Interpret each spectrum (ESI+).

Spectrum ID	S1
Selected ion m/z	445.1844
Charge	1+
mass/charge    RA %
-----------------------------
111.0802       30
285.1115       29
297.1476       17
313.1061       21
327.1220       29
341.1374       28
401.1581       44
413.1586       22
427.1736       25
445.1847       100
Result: The ion is C24H29O8+. Confidence 1.00. Retention 5.0 min.

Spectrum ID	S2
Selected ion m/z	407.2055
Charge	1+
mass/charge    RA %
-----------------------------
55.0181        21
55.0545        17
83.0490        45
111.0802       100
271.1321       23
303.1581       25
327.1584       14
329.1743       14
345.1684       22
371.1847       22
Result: C22H31O7+; most likely C22H30O7 as [M+H]+. No structure assigned. Confidence 0.90. Retention 4.9 min.

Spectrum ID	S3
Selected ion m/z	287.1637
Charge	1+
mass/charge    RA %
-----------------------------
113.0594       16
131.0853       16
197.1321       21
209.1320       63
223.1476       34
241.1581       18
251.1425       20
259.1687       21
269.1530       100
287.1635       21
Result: Main product ions: 269.1530 C18H21O2+, 223.1476 C17H19+, 209.1320 C16H17+. The ion is C18H23O3+. Confidence 1.00. Retention 4.7 min.

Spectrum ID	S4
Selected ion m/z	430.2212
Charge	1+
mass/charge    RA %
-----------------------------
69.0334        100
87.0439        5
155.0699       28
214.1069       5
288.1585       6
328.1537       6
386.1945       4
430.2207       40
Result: The ion is C24H32NO6+. Confidence 0.99. Retention 4.5 min.

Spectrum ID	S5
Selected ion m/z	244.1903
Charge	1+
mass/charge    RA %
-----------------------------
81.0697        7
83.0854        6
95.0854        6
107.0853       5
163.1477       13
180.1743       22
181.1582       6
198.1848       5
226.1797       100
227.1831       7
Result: C13H26NO3+; most likely C13H25NO3 as [M+H]+. No structure assigned. Confidence 0.99. Retention 4.5 min.
Ranked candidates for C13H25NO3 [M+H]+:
21% 13-amino-13-oxotridecanoic acid, NC(=O)CCCCCCCCCCCC(=O)O (in silico)
79% something else

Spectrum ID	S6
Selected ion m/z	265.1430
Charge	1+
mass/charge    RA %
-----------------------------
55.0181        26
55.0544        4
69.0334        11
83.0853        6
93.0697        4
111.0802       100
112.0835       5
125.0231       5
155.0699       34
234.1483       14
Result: Fragment formulas: 155.0699 C8H11O3+, 111.0802 C7H11O+, 69.0334 C4H5O+, 55.0181 C3H3O+. C15H21O4+; most likely C15H20O4 as [M+H]+. No structure assigned. Confidence 0.92. Retention 4.8 min.

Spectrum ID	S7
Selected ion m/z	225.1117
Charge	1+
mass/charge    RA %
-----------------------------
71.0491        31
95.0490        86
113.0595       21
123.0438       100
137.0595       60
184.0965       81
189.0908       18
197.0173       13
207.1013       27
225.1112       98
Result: The ion is C12H17O4+. Confidence 1.00. Retention 4.7 min.

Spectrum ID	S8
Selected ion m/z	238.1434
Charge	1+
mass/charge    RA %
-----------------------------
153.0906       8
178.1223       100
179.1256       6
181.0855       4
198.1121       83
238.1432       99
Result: The ion is C13H20NO3+. Confidence 1.00. Retention 4.8 min.

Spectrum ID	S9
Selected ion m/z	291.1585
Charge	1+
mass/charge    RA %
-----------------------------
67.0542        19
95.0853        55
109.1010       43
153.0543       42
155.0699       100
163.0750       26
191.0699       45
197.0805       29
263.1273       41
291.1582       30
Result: The ion is C17H23O4+. Confidence 0.99. Retention 4.6 min.

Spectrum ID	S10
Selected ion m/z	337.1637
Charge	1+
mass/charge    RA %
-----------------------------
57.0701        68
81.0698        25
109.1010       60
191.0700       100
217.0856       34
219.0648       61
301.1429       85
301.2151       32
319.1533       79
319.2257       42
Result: C18H25O6+; most likely C18H24O6 as [M+H]+. No structure assigned. Confidence 0.92. Retention 4.8 min.

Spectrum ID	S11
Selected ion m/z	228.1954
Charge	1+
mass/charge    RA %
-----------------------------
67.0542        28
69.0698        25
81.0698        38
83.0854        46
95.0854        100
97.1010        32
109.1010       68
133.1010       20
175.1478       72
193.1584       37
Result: Main product ions: 175.1478 C13H19+, 95.0854 C7H11+. The ion is C13H26NO2+. Class: Fatty Acyls. Confidence 1.00. Retention 4.9 min.

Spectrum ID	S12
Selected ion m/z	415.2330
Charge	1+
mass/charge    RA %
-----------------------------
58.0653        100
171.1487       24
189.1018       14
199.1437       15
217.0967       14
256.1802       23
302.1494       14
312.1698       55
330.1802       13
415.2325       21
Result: Fragment formulas: 312.1698 C18H22N3O2+, 171.1487 C9H19N2O+, 58.0653 C3H8N+. [M+H]+ of Tentoxin (C22H30N4O4); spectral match. CC(C)CC1NC(=O)C(C)N(C)C(=O)CNC(=O)C(=Cc2ccccc2)N(C)C1=O Regioisomers cannot be ruled out by MS2. (Carboxylic acids and derivatives). Retention 4.6 min.

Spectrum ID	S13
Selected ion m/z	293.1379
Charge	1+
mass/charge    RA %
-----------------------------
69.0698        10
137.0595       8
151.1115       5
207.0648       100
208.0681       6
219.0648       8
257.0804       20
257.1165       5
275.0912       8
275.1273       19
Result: Main product ions: 275.1273 C16H19O4+, 207.0648 C11H11O4+, 69.0698 C5H9+. C16H21O5+; most likely C16H20O5 as [M+H]+. No structure assigned. Confidence 0.84. Retention 5.0 min.

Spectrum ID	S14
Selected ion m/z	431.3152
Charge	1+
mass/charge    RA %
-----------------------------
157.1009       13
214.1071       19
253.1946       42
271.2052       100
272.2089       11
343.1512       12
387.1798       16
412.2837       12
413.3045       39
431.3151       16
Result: The ion is C27H43O4+. Class: Steroids and steroid derivatives. Confidence 1.00. Retention 4.7 min.

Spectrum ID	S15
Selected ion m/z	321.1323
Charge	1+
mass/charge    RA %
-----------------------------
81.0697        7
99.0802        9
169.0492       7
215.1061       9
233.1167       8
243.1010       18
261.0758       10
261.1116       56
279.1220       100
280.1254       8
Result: Main product ions: 279.1220 C15H19O5+, 261.1116 C15H17O4+, 261.0758 C14H13O5+, 243.1010 C15H15O3+, 215.1061 C14H15O2+, 99.0802 C6H11O+. C17H21O6+; most likely C17H20O6 as [M+H]+. No structure assigned. Confidence 0.96. Retention 5.0 min.

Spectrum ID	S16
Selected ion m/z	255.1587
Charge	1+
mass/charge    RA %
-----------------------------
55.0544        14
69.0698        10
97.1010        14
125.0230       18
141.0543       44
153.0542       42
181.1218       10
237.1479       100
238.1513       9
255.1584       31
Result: Main product ions: 237.1479 C14H21O3+, 153.0542 C8H9O3+, 141.0543 C7H9O3+, 125.0230 C6H5O3+. C14H23O4+; most likely C14H22O4 as [M+H]+. No structure assigned. Confidence 0.95. Retention 4.6 min.

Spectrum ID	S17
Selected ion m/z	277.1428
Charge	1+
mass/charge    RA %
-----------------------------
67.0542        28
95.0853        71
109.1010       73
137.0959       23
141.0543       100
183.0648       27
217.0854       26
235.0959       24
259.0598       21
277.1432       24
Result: The ion is C16H21O4+. Confidence 0.96. Retention 4.6 min.

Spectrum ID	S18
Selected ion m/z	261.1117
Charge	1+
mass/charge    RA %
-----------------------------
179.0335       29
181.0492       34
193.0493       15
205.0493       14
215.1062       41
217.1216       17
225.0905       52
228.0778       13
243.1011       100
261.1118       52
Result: Fragments: 243.1011 C15H15O3+, 225.0905 C15H13O2+, 215.1062 C14H15O2+, 181.0492 C9H9O4+. The ion is C15H17O4+. Confidence 1.00. Retention 4.4 min.

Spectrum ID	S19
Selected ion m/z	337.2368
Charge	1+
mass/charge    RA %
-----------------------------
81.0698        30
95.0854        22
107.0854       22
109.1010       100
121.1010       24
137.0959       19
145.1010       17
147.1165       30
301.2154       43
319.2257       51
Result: The ion is C20H33O4+. Confidence 1.00. Retention 4.9 min.

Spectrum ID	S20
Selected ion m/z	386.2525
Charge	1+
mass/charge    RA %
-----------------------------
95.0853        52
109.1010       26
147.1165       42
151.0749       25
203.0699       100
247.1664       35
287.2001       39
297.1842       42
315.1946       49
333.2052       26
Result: C20H36NO6+; most likely C20H32O6 as [M+NH4]+. No structure assigned. Confidence 0.98. Retention 4.5 min.

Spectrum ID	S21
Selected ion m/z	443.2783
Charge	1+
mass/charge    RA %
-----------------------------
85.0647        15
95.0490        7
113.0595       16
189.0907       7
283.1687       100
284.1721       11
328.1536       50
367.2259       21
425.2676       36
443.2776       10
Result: The ion is C27H39O5+. Confidence 1.00. Retention 4.9 min.

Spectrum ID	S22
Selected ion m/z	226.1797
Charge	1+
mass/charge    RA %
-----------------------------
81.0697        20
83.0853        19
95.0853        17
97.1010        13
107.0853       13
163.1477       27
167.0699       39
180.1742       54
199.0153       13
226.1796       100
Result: The ion is C13H24NO2+. Confidence 1.00. Retention 4.5 min.

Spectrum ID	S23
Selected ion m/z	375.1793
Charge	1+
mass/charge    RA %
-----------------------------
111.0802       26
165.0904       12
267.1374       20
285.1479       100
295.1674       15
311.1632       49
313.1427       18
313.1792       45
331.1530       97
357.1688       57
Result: The ion is C21H27O6+. Confidence 1.00. Retention 5.0 min.

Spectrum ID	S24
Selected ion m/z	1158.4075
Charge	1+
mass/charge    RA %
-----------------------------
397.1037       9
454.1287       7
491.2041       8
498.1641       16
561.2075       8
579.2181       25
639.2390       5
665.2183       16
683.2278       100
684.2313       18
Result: No annotation. Retention 5.1 min.

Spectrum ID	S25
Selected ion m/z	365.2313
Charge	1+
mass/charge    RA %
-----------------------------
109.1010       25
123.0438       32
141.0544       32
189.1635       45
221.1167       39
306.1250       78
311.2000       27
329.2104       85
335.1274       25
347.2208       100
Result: C21H33O5+; most likely C21H32O5 as [M+H]+. No structure assigned. Confidence 0.91. Retention 4.6 min.

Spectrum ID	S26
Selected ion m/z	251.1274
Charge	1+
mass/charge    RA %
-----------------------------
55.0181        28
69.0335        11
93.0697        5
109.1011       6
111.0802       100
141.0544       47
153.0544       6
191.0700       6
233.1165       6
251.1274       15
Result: Main product ions: 141.0544 C7H9O3+, 111.0802 C7H11O+, 69.0335 C4H5O+, 55.0181 C3H3O+. C14H19O4+; most likely C14H18O4 as [M+H]+. No structure assigned. Confidence 0.84. Retention 4.6 min.

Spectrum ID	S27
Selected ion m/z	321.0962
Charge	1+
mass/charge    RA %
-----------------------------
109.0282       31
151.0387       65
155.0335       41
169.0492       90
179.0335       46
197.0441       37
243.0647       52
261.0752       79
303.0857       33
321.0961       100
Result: C16H17O7+; most likely C16H16O7 as [M+H]+. No structure assigned. Class: Benzopyrans. Confidence 0.98. Retention 4.9 min.

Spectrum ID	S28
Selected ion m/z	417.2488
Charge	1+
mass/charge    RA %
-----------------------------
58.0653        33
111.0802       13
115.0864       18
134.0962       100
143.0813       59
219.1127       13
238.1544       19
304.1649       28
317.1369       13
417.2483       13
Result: C22H33N4O4+; most likely C22H32N4O4 as [M+H]+. No structure assigned. Class: Carboxylic acids and derivatives. Confidence 0.98. Retention 4.6 min.
Ranked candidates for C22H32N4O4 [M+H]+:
14% CC(C)CC1N=C(O)C(C)N(C)C(=O)CN=C(O)C(Cc2ccccc2)N(C)C1=O
3% CC(C)CC1NC(=O)C(Cc2ccccc2)N(C)C(=O)CNC(=O)C(C)N(C)C1=O (in silico)
83% something else

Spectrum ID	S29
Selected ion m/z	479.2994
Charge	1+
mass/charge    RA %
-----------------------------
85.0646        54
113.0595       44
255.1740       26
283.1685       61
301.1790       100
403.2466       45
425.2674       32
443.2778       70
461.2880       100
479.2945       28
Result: Formula only (level 4): ion C27H43O7+; adduct uncertain. Retention 4.7 min.

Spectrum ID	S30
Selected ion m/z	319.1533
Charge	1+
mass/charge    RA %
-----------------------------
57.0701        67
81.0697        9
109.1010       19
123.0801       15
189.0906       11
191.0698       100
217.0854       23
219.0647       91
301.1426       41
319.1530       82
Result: The ion is C18H23O5+. Confidence 0.99. Retention 4.8 min.

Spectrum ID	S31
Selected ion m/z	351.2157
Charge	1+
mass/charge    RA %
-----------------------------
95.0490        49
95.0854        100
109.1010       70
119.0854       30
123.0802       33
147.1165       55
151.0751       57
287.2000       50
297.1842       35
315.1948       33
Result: Assigned ions: 151.0751 C9H11O2+, 147.1165 C11H15+, 109.1010 C8H13+, 95.0854 C7H11+. C20H31O5+; most likely C20H30O5 as [M+H]+. No structure assigned. Confidence 0.84. Retention 4.5 min.

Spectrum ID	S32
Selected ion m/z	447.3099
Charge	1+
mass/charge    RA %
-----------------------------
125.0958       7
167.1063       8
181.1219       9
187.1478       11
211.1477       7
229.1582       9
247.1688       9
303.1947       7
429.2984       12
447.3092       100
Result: Assigned ions: 429.2984 C27H41O4+, 247.1688 C16H23O2+, 229.1582 C16H21O+, 187.1478 C14H19+, 181.1219 C11H17O2+, 167.1063 C10H15O2+. The ion is C27H43O5+. Confidence 1.00. Retention 4.8 min.

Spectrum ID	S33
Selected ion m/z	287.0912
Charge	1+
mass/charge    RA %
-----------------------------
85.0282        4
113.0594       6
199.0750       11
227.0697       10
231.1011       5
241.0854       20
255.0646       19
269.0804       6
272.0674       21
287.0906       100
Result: The ion is C16H15O5+. Confidence 1.00. Retention 4.9 min.

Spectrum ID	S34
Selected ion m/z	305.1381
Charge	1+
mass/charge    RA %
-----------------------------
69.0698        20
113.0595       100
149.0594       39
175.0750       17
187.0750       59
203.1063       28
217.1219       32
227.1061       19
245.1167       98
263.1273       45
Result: The ion is C17H21O5+. Confidence 0.99. Retention 4.8 min.

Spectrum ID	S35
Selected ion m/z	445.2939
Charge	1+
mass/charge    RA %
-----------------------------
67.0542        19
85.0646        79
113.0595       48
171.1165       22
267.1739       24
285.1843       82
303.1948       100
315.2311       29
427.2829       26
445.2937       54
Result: The ion is C27H41O5+. Confidence 1.00. Retention 4.9 min.

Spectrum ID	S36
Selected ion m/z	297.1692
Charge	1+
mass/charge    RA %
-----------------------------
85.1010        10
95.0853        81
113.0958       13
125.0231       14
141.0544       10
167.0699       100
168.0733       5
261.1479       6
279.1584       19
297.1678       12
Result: C16H25O5+; most likely C16H24O5 as [M+H]+. No structure assigned. Confidence 0.82. Retention 4.6 min.

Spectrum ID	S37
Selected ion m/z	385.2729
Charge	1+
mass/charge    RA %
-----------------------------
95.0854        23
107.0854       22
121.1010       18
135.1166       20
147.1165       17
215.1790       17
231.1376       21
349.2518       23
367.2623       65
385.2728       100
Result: The ion is C25H37O3+. Confidence 1.00. Retention 4.9 min.

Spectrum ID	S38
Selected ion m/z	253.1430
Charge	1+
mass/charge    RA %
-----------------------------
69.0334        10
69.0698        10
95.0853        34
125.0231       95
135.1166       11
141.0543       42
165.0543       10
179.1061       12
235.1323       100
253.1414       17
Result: The ion is C14H21O4+. May be an in-source fragment. Confidence 1.00. Retention 4.4 min.

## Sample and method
Organism or sample type: Alternaria
Acquired on: Q Exactive
Extract: ethyl acetate
Material: fungal culture extract
Method: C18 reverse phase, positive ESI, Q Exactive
Time: 3 weeks
Project: Chemical and Genetic Fungal Diversity
Keywords: LCMS, ALTERNARIA
